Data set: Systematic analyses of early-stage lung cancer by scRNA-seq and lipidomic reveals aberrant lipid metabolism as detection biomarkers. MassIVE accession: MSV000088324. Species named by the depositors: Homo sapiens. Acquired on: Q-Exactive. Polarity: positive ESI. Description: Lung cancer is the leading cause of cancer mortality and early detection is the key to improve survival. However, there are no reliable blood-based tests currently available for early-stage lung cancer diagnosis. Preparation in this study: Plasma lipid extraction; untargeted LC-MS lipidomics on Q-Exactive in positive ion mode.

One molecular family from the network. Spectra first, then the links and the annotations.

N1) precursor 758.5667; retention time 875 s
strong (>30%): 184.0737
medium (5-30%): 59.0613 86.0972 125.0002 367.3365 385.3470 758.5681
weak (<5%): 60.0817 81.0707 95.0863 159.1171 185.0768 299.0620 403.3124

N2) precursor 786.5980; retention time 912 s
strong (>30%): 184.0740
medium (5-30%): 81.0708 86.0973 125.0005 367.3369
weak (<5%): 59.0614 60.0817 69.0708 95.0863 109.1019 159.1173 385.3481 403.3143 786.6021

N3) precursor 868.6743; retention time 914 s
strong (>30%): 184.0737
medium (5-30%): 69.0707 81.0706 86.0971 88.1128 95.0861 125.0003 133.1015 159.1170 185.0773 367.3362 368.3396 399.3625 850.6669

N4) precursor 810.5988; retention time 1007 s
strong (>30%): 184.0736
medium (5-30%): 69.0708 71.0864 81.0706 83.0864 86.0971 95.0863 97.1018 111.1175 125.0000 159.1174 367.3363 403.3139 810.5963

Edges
N2 = N1 +C2H4 (28.0314)
N4 = N2 +C2 (24.0008)
N3 = N2 +C6H10 (82.0763)

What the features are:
N2: [M+H]+ of PC 36:2, C44H84NO8P (rule-based lipid annotation).
N1: phosphatidylcholine; PC 34:2; C42H80NO8P; [M+H]+. Only the total of carbons and double bonds is known.
N4: Lipid: PC 38:4 (C46H84NO8P, [M+H]+). Sum composition; the individual chains are not resolved.
N3: PC 42:3, C50H94NO8P, [M+H]+; phosphatidylcholine by its class-specific fragments.
